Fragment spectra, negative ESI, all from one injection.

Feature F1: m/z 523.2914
strong (>30%): 59.0139 [C2H3O2-] 523.2915 [C28H43O9- (precursor)]
medium (5-30%): 71.0139 [C3H3O2-] 73.0295 [C3H5O2-] 85.0296 [C4H5O2-] 101.0245 [C4H5O3-] 113.0245 [C5H5O3-] 301.2172 [C20H29O2-] 313.0357 481.2806 [C26H41O8- (C2H2O lost)]
Call: Likely formula C28H44O9 ([M-H]-, ion C28H43O9-). Confidence 0.96. Collision energy 27.5.
Possible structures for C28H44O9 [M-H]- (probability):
0.06 Xylongoic acid C, CC(=O)OCC1OC(OCCC2(C)CCC3C(=CCC4C(C)(C(=O)O)CCCC34C)C2)C(O)C(O)C1O
0.04 CC(=O)OC1C(OCCC2(C)CCC3C(=CCC4C(C)(C(=O)O)CCCC34C)C2)OC(CO)C(O)C1O (in silico)
0.90 none of these

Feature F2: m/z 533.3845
strong (>30%): 59.0138 [C2H3O2-]
medium (5-30%): 196.8950 473.3639 [C30H49O4- (C2H4O2 lost)]
weak (<5%): 61.9883 78.9592 474.3665
Call: The ion is C32H53O6-. Confidence 0.99. Collision energy 27.5.

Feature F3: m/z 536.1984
strong (>30%): 59.0138 [C2H3O2-] 61.9883
weak (<5%): 71.0138 101.0246 189.1293 207.1394 [C13H19O2-] 429.2132
Call: Level 4: C22H34NO14-. Collision energy 27.5.

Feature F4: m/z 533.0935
strong (>30%): 109.0296 [C6H5O2-] 147.0452 [C9H7O2-] 297.0767 [C17H13O5-] 313.1082 [C18H17O5-] 357.0982 [C19H17O7-]
medium (5-30%): 145.0295 [C9H5O2-] 146.0376 [C9H6O2-•] 149.0092 [C4H5O6-] 189.0556 [C11H9O3-] 282.0532 [C16H10O5-•]
Call: Likely formula C24H22O14 ([M-H]-, ion C24H21O14-). Confidence 0.96. Collision energy 27.5.

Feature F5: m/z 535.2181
strong (>30%): 119.0503 [C8H7O-] 163.0401 [C9H7O3-]
medium (5-30%): 59.0138 [C2H3O2-] 87.0088 [C3H3O3-] 112.9881 [C4HO4-] 134.0376 183.1391 [C11H19O2-] 227.1289 [C12H19O4-] 293.1395 [C16H21O5-] 535.2180 [C27H35O11- (precursor)]
Call: Likely formula C27H36O11 ([M-H]-, ion C27H35O11-). Confidence 0.94. Collision energy 27.5.

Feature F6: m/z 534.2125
strong (>30%): 128.0354 [C5H6NO3-] 143.0462 [C5H7N2O3-] 306.0765 [C10H16N3O6S-]
medium (5-30%): 59.0138 [C2H3O2-] 74.0248 [C2H4NO2-] 99.0564 [C4H7N2O-] 160.0075 [C5H6NO3S-] 254.0783 [C10H12N3O5-] 272.0886 288.0664 [C10H14N3O5S-]
Call: Likely formula C22H37N3O10S ([M-H]-, ion C22H36N3O10S-). Likely class: Carboxylic acids and derivatives. Confidence 0.96. Collision energy 27.5.

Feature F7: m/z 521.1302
strong (>30%): 59.0138 [C2H3O2-] 87.0087 [C3H3O3-] 103.0037 [C3H3O4-] 149.0089 [C4H5O6-] 150.0324 [C8H6O3-•] 165.0558 [C9H9O3-] 179.0560 [C6H11O6-] 193.0505 [C10H9O4-] 195.0663 [C10H11O4-] 341.1027
Call: Likely formula C24H26O13 ([M-H]-, ion C24H25O13-). Likely class: Lignan glycosides. Confidence 0.99. Collision energy 27.5.

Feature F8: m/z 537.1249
strong (>30%): 108.0217 [C6H4O2-•] 152.0115 [C7H4O4-•] 537.1247 [C24H25O14- (precursor)]
medium (5-30%): 59.0138 [C2H3O2-] 61.9883 93.0346 [C6H5O-] 109.0298 [C6H5O2-] 137.0244 [C7H5O3-] 399.0934 [C17H19O11-] 417.1036
Call: The ion is C24H25O14-. Confidence 0.99. Collision energy 27.5.

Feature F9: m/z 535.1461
strong (>30%): 59.0138 [C2H3O2-] 61.9883
medium (5-30%): 71.0138 [C3H3O2-] 72.9931 [C2HO3-] 87.0087 [C3H3O3-] 103.0038 [C3H3O4-] 135.0454 [C8H7O2-] 193.0507 [C10H9O4-] 197.0452 [C9H9O5-] 359.0987 [C15H19O10-]
Call: The ion is C25H27O13-. Confidence 0.98. Collision energy 27.5.

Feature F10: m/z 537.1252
strong (>30%): 108.0218 [C6H4O2-•] 152.0116 [C7H4O4-•] 537.1247 [C24H25O14- (precursor)]
medium (5-30%): 59.0139 [C2H3O2-] 61.9883 93.0346 [C6H5O-] 109.0299 [C6H5O2-] 137.0245 [C7H5O3-] 399.0928 417.1037
Call: The ion is C24H25O14-. Confidence 0.99. Collision energy 27.5.

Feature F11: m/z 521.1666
strong (>30%): 135.0454 [C8H7O2-] 183.1390 [C11H19O2-] 227.1290 [C12H19O4-] 345.1709 [C20H25O5-] 359.1349 [C16H23O9-]
medium (5-30%): 87.0088 [C3H3O3-] 112.9883 [C4HO4-] 133.0297 [C8H5O2-] 134.0376 [C8H6O2-•] 293.0305 [C13H9O8-]
Call: Likely formula C25H30O12 ([M-H]-, ion C25H29O12-). Confidence 0.77. Collision energy 27.5.

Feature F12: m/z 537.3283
strong (>30%): 537.3278 [C26H49O11- (precursor)]
medium (5-30%): 59.0138 [C2H3O2-] 71.0138 [C3H3O2-] 101.0244 [C4H5O3-] 375.2750
weak (<5%): 57.0345 [C3H5O-] 85.0295 [C4H5O2-] 89.0245 [C3H5O3-] 121.0296 [C7H5O2-] 357.2652 [C20H37O5-]
Call: The ion is C26H49O11-. Confidence 1.00. Collision energy 27.5.

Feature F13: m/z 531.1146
strong (>30%): 59.0138 [C2H3O2-] 135.0453 [C8H7O2-] 179.0350 [C9H7O4-] 219.0299 [C11H7O5-] 293.0305 [C13H9O8-]
medium (5-30%): 87.0088 [C3H3O3-] 112.9882 [C4HO4-] 161.0245 [C9H5O3-] 163.0403 [C9H7O3-] 191.0350 [C10H7O4-]
Call: Likely formula C25H24O13 ([M-H]-, ion C25H23O13-). Confidence 0.99. Collision energy 27.5.

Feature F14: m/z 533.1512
strong (>30%): 108.0218 [C6H4O2-•] 133.0508 [C5H9O4-] 152.0116 [C7H4O4-•] 399.0931 533.1513 [C22H29O15- (precursor)]
medium (5-30%): 71.0139 [C3H3O2-] 87.0088 [C3H3O3-] 89.0246 [C3H5O3-] 109.0297 [C6H5O2-] 417.1037
Call: The ion is C22H29O15-. Likely class: Organooxygen compounds. Confidence 0.97. Collision energy 27.5.

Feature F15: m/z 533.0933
strong (>30%): 59.0138 [C2H3O2-] 87.0088 [C3H3O3-] 135.0453 [C8H7O2-] 147.0452 [C9H7O2-] 149.0092 [C4H5O6-] 179.0350 [C9H7O4-] 313.1078 357.0979 [C19H17O7-]
medium (5-30%): 146.0375 [C9H6O2-•] 329.0664
Call: Likely formula C24H22O14 ([M-H]-, ion C24H21O14-). Confidence 0.95. Collision energy 27.5.

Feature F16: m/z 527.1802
strong (>30%): 80.9652 [HO3S-] 527.1802 [C21H35O13S- (precursor)]
medium (5-30%): 59.0138 [C2H3O2-] 61.9883 71.0138 [C3H3O2-] 79.9573 94.9809 [CH3O3S-] 152.9863 [C3H5O5S-] 164.9862 [C4H5O5S-] 225.0072 [C6H9O7S-]
Call: The ion is C21H35O13S-. Confidence 0.98. Collision energy 27.5.

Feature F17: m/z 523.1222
strong (>30%): 119.0503 [C8H7O-] 163.0401 [C9H7O3-] 325.0929 [C15H17O8-]
medium (5-30%): 59.0138 [C2H3O2-] 61.9883 145.0295 [C9H5O2-]
weak (<5%): 96.9603 135.0453 [C8H7O2-] 164.0437 523.1252 [C21H28ClO13- (precursor)]
Call: The ion is C21H28ClO13-. Confidence 0.99. Collision energy 27.5.

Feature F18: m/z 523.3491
strong (>30%): 59.0138 [C2H3O2-] 71.0138 [C3H3O2-] 391.2699 523.3485 [C26H51O10- (precursor)]
medium (5-30%): 73.0295 [C3H5O2-] 85.0295 [C4H5O2-] 89.0245 [C3H5O3-] 101.0245 [C4H5O3-] 113.0245 [C5H5O3-] 361.2961 [C20H41O5-]
Call: The ion is C26H51O10-. Likely class: Fatty Acyls. Confidence 0.97. Collision energy 27.5.

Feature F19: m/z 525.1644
strong (>30%): 80.9652 [HO3S-] 525.1646 [C21H33O13S- (precursor)]
medium (5-30%): 71.0138 [C3H3O2-] 78.9860 [CH3O2S-] 79.9574 94.9809 [CH3O3S-] 122.9761 [C2H3O4S-] 152.9865 [C3H5O5S-] 164.9864 [C4H5O5S-] 225.0075 [C6H9O7S-]
Call: Likely formula C21H34O13S ([M-H]-, ion C21H33O13S-). Confidence 0.97. Collision energy 27.5.

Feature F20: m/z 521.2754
strong (>30%): 135.0453 [C8H7O2-] 161.0244 [C9H5O3-] 429.2278 521.2751 [C28H41O9- (precursor)]
medium (5-30%): 133.0296 [C8H5O2-] 134.0376 [C8H6O2-•] 137.0245 [C7H5O3-] 179.0349 [C9H7O4-] 285.2071 [C16H29O4-] 447.2386
Call: The ion is C28H41O9-. Confidence 0.99. Collision energy 27.5.

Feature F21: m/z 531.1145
strong (>30%): 59.0138 [C2H3O2-] 71.0139 [C3H3O2-] 89.0244 [C3H5O3-] 103.0038 [C3H3O4-] 135.0453 [C8H7O2-] 179.0350 [C9H7O4-]
medium (5-30%): 87.0088 [C3H3O3-] 112.9882 [C4HO4-] 130.9987 [C4H3O5-] 293.0303 [C13H9O8-]
Call: Likely formula C25H24O13 ([M-H]-, ion C25H23O13-). Confidence 0.99. Collision energy 27.5.

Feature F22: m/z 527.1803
strong (>30%): 80.9652 [HO3S-] 527.1803 [C21H35O13S- (precursor)]
medium (5-30%): 71.0138 [C3H3O2-] 78.9859 [CH3O2S-] 79.9574 94.9808 [CH3O3S-] 122.9758 [C2H3O4S-] 152.9862 [C3H5O5S-] 164.9862 [C4H5O5S-] 225.0073 [C6H9O7S-]
Call: Likely formula C21H36O13S ([M-H]-, ion C21H35O13S-). Confidence 0.98. Collision energy 27.5.

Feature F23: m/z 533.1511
strong (>30%): 108.0218 [C6H4O2-•] 133.0507 [C5H9O4-] 152.0115 [C7H4O4-•] 399.0934 [C17H19O11-] 533.1508 [C22H29O15- (precursor)]
medium (5-30%): 59.0138 [C2H3O2-] 71.0138 [C3H3O2-] 87.0087 [C3H3O3-] 109.0297 [C6H5O2-] 417.1039 [C17H21O12-]
Call: The ion is C22H29O15-. Likely class: Organooxygen compounds. Confidence 0.97. Collision energy 27.5.

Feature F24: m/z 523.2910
strong (>30%): 59.0138 [C2H3O2-] 523.2910 [C28H43O9- (precursor)]
medium (5-30%): 71.0138 [C3H3O2-] 73.0295 [C3H5O2-] 85.0295 [C4H5O2-] 89.0245 [C3H5O3-] 101.0244 [C4H5O3-] 113.0246 [C5H5O3-] 463.2701 [C26H39O7- (C2H4O2 lost)] 481.2801
Call: Likely formula C28H44O9 ([M-H]-, ion C28H43O9-). Confidence 0.98. Collision energy 27.5.
Possible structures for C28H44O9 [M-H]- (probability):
0.06 Xylongoic acid C, CC(=O)OCC1OC(OCCC2(C)CCC3C(=CCC4C(C)(C(=O)O)CCCC34C)C2)C(O)C(O)C1O
0.04 CC(=O)OC1C(OCCC2(C)CCC3C(=CCC4C(C)(C(=O)O)CCCC34C)C2)OC(CO)C(O)C1O (in silico)
0.90 none of these

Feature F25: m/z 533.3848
strong (>30%): 59.0138 [C2H3O2-]
medium (5-30%): 61.9883 473.3634
weak (<5%): 474.3690
Call: The ion is C32H53O6-. Confidence 0.99. Collision energy 27.5.

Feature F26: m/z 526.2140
strong (>30%): 61.9883 183.1390 [C11H19O2-] 463.2186
medium (5-30%): 59.0138 [C2H3O2-] 71.0138 [C3H3O2-]
weak (<5%): 89.0245 101.0244 135.0453 165.1283 464.2195
Call: The ion is C21H36NO14-. Confidence 0.93. Collision energy 27.5.

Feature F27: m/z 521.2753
strong (>30%): 135.0454 [C8H7O2-] 145.0295 [C9H5O2-] 161.0244 [C9H5O3-] 521.2753 [C28H41O9- (precursor)]
medium (5-30%): 119.0503 [C8H7O-] 133.0296 [C8H5O2-] 163.0401 [C9H7O3-] 179.0349 [C9H7O4-] 429.2281 447.2384
Call: The ion is C28H41O9-. Confidence 1.00. Collision energy 27.5.

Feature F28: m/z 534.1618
strong (>30%): 133.0296 [C8H5O2-] 135.0453 [C8H7O2-] 161.0245 [C9H5O3-] 179.0349 [C9H7O4-] 210.0772 [C10H12NO4-] 372.1302 [C16H22NO9-] 534.1609 [C25H28NO12- (precursor)]
medium (5-30%): 59.0138 [C2H3O2-] 123.0453 [C7H7O2-] 323.0773 [C15H15O8-]
Call: Tentative composition C25H28NO12-. Confidence 0.80. Collision energy 27.5.

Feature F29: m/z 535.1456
strong (>30%): 59.0138 [C2H3O2-] 87.0088 [C3H3O3-] 103.0037 [C3H3O4-] 223.0610 [C11H11O5-]
medium (5-30%): 124.0166 [C6H4O3-•] 135.0453 [C8H7O2-] 139.0401 [C7H7O3-] 145.0294 [C9H5O2-] 208.0375 [C10H8O5-•] 403.1375
Call: The ion is C25H27O13-. Confidence 0.93. Collision energy 27.5.

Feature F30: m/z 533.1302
strong (>30%): 59.0138 [C2H3O2-] 87.0088 [C3H3O3-] 103.0037 [C3H3O4-] 284.0326 [C15H8O6-•] 285.0403 [C15H9O6-] 371.1135 383.1134 401.1241 [C21H21O8-] 489.1033
medium (5-30%): 353.0670 [C19H13O7-]
Call: Likely formula C25H26O13 ([M-H]-, ion C25H25O13-). Confidence 0.92. Collision energy 27.5.

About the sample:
Species named by the depositors: Pterocarpus macrocarpus
MS platform: Q Exactive
Data set: Reference metabolome of Pterocarpus macrocarpus, several tissues, redundant spectra removed
